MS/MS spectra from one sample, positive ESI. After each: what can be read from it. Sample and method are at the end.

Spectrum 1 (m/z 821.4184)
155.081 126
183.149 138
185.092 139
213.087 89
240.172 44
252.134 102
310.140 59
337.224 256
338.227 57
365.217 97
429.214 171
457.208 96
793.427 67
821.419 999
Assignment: Likely formula C41H56N8O10 ([M+H]+, ion C41H57N8O10+). Eluted at 7.5 min.
Peak formulas, by exact mass: 155.081: C7H11N2O2+ | 183.149: C10H19N2O+ | 185.092: C8H13N2O3+ | 213.087: C9H13N2O4+ | 252.134: C12H18N3O3+ | 821.419: C41H57N8O10+ (precursor)

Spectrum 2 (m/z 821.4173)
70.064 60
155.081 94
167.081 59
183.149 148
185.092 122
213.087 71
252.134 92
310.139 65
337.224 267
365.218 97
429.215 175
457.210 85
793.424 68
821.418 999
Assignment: Likely formula C41H56N8O10 ([M+H]+, ion C41H57N8O10+). Class: Carboxylic acids and derivatives. Eluted at 7.5 min.
Peak formulas, by exact mass: 70.064: C4H8N+ | 155.081: C7H11N2O2+ | 167.081: C8H11N2O2+ | 183.149: C10H19N2O+ | 185.092: C8H13N2O3+ | 252.134: C12H18N3O3+ | 793.424: C40H57N8O9+ loss of CO | 821.418: C41H57N8O10+ (precursor)

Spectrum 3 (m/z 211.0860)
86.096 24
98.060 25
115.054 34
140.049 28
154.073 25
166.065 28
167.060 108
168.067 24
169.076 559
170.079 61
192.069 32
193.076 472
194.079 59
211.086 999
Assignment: Tentative: 1-acetyl beta carboline (C13H10N2O, [M+H]+), C(C)(=O)c1nccc2c1[nH]c1ccccc12, or a close isomer. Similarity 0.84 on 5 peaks. Eluted at 7.6 min.
Peak formulas, by exact mass: 166.065: C12H8N+ loss of CH3NO | 167.060: C11H7N2+ loss of C2H4O | 169.076: C11H9N2+ loss of C2H2O | 193.076: C13H9N2+ loss of H2O | 211.086: C13H11N2O+ (precursor)

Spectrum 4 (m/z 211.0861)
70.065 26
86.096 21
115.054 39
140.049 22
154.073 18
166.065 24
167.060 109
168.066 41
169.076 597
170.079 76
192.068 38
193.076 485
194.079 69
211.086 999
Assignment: Neutral formula C13H10N2O ([M+H]+); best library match 1-acetyl beta carboline, SMILES CC(=O)c1nccc2c1[nH]c1ccccc12. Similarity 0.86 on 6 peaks. Eluted at 7.6 min.
Peak formulas, by exact mass: 166.065: C12H8N+ loss of CH3NO | 167.060: C11H7N2+ loss of C2H4O | 169.076: C11H9N2+ loss of C2H2O | 193.076: C13H9N2+ loss of H2O | 211.086: C13H11N2O+ (precursor)

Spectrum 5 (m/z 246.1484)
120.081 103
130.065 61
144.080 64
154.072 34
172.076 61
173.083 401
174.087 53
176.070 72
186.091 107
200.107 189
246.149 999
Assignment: Likely formula C15H19NO2 ([M+H]+, ion C15H20NO2+). Class: Quinolines and derivatives. Eluted at 8.1 min.
Peak formulas, by exact mass: 120.081: C8H10N+ | 130.065: C9H8N+ | 144.080: C10H10N+ | 172.076: C11H10NO+ loss of C4H10O | 173.083: C11H11NO+• | 176.070: C10H10NO2+ loss of C5H10 | 186.091: C12H12NO+ loss of C3H8O | 246.149: C15H20NO2+ (precursor)

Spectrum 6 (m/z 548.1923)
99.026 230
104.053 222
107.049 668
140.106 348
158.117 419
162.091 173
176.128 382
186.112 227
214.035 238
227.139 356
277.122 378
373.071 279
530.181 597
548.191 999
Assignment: Likely formula C23H37N3O6S3 ([M+H]+, ion C23H38N3O6S3+). Class: Peptidomimetics. Eluted at 8.2 min.
Peak formulas, by exact mass: 99.026: C5H7S+ | 104.053: C4H10NS+ | 107.049: C7H7O+ | 140.106: C8H14NO+ | 158.117: C8H16NO2+ | 162.091: C10H12NO+ | 176.128: C8H18NO3+ | 186.112: C9H16NO3+ | 214.035: C9H12NOS2+ | 227.139: C11H19N2O3+ | 373.071: C15H21N2O3S3+ | 530.181: C23H36N3O5S3+ loss of H2O | 548.191: C23H38N3O6S3+ (precursor)

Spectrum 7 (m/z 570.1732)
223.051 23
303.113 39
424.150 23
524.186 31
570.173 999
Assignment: Likely formula C23H37N3O6S3 ([M+Na]+, ion C23H37N3NaO6S3+). Class: Peptidomimetics. This ion alone may not settle the call. Eluted at 8.2 min.
Peak formulas, by exact mass: 524.186: C22H35N3NaO6S2+ loss of CH2S | 570.173: C23H37N3NaO6S3+ (precursor)

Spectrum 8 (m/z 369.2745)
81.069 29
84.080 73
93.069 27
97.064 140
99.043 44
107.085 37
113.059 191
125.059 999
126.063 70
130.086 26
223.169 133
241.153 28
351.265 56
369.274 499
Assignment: Likely formula C20H36N2O4 ([M+H]+, ion C20H37N2O4+). Eluted at 8.2 min.
Peak formulas, by exact mass: 84.080: C5H10N+ | 97.064: C6H9O+ | 99.043: C5H7O2+ | 113.059: C6H9O2+ | 125.059: C7H9O2+ | 223.169: C14H23O2+ | 351.265: C20H35N2O3+ loss of H2O | 369.274: C20H37N2O4+ (precursor)

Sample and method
Sample origin: Burkholderia thailandensis
Instrument: impact II
Sample: material: bacterial culture extract; extract: ethyl acetate (100%)
Tags: microbeMAAST, Burkholderia, Virbrio
